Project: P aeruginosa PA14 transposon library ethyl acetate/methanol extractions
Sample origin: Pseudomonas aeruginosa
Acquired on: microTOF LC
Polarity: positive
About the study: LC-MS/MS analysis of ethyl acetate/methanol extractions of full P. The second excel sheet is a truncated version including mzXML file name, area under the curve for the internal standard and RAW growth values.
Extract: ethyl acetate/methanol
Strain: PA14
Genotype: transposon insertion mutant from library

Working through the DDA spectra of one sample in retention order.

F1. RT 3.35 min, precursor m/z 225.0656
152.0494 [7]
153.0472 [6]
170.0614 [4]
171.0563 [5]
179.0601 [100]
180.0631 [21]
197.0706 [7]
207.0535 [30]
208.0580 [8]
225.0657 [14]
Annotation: phenazine-1-carboxylic acid, O=C(O)c1cccc2nc3ccccc3nc12; C13H8N2O2, [M+H]+. No standard was run. Class: Diazanaphthalenes.
Candidates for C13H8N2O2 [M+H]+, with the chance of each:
- 95% phenazine-1-carboxylic acid, O=C(O)c1cccc2nc3ccccc3nc12
- 5% none of these
Annotated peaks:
- 225.0657: precursor
- 207.0535: C13H7N2O+ (loss of H2O)
- 197.0706: C12H9N2O+ (loss of CO)
- 179.0601: C12H7N2+ (loss of CH2O2)
- 171.0563: C10H7N2O+ (loss of C3H2O)
- 152.0494: C11H6N+ (loss of C2H3NO2)

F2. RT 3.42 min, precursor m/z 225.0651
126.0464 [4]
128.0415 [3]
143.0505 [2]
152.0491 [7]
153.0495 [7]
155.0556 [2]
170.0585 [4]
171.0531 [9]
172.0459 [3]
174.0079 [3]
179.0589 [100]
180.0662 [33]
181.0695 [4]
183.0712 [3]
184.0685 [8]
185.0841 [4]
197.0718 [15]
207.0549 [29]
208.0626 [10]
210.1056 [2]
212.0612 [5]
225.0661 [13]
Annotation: phenazine-1-carboxylic acid, O=C(O)c1cccc2nc3ccccc3nc12; C13H8N2O2, [M+H]+. No standard was run. Class: Diazanaphthalenes.
Candidates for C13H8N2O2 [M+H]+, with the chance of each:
- 95% phenazine-1-carboxylic acid, O=C(O)c1cccc2nc3ccccc3nc12
- 5% none of these
Annotated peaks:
- 225.0661: precursor
- 207.0549: C13H7N2O+ (loss of H2O)
- 197.0718: C12H9N2O+ (loss of CO)
- 179.0589: C12H7N2+ (loss of CH2O2)
- 170.0585: C11H8NO+ (loss of C2HNO)
- 152.0491: C11H6N+ (loss of C2H3NO2)

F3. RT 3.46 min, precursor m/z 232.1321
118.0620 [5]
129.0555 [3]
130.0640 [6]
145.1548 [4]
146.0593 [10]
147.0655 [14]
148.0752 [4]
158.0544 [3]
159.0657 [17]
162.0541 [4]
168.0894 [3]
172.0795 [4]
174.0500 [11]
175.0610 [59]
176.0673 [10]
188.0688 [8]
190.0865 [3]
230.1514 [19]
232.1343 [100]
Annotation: Likely formula C14H17NO2 ([M+H]+, ion C14H18NO2+). Class: Quinolines and derivatives.
Candidates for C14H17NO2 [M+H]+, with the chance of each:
- 7% 3-hydroxy-2-pentyl-1H-quinolin-4-one, CCCCCc1nc2ccccc2c(O)c1O (in silico)
- 5% CCCCCc1cc(=O)c2ccc(O)cc2[nH]1 (in silico)
- 88% none of these
Annotated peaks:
- 232.1343: precursor
- 190.0865: C11H12NO2+ (loss of C3H6)
- 188.0688: C11H10NO2+ (loss of C3H8)
- 162.0541: C9H8NO2+ (loss of C5H10)
- 148.0752: C9H10NO+ (loss of C5H8O)
- 146.0593: C9H8NO+ (loss of C5H10O)
- 130.0640: C9H8N+ (loss of C5H10O2)

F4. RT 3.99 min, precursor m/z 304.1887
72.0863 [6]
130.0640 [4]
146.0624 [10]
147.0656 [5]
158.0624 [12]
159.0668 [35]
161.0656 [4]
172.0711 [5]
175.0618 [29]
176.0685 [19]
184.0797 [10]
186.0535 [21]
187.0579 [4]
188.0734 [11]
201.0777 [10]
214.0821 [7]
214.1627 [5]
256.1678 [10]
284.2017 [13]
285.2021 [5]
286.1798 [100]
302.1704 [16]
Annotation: Ion formula C18H26NO3+; adduct and structure open.
Annotated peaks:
- 286.1798: C18H24NO2+ (loss of H2O)
- 256.1678: C17H22NO+ (loss of CH4O2)
- 176.0685: C10H10NO2+ (loss of C8H16O)
- 130.0640: C9H8N+ (loss of C9H18O3)

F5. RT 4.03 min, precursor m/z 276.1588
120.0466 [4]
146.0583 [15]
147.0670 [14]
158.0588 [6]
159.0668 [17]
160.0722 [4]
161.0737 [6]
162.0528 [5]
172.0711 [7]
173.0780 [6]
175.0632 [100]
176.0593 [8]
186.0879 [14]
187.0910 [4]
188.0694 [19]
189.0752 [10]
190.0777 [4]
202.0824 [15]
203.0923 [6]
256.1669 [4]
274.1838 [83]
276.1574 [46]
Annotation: Ion formula C16H22NO3+; adduct and structure open. Class: Quinolines and derivatives.
Candidates, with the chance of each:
- 30% 1-hydroxy-2-(7-hydroxyheptyl)quinolin-1-ium-4-ol, OCCCCCCCc1cc(O)c2ccccc2[n+]1O as [M+H]+
- 12% 2-heptyl-1,3-dihydroxyquinolin-4-one, CCCCCCCc1c(O)c(=O)c2ccccc2n1O as [M+H]+
- 6% 3-hydroxy-2-(7-hydroxyheptyl)-1H-quinolin-4-one, OCCCCCCCc1nc2ccccc2c(O)c1O as [M+H]+ (in silico)
- 52% none of these
Annotated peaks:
- 276.1574: precursor
- 188.0694: C11H10NO2+ (loss of C5H12O)
- 158.0588: C10H8NO+ (loss of C6H14O2)
- 146.0583: C9H8NO+ (loss of C7H14O2)
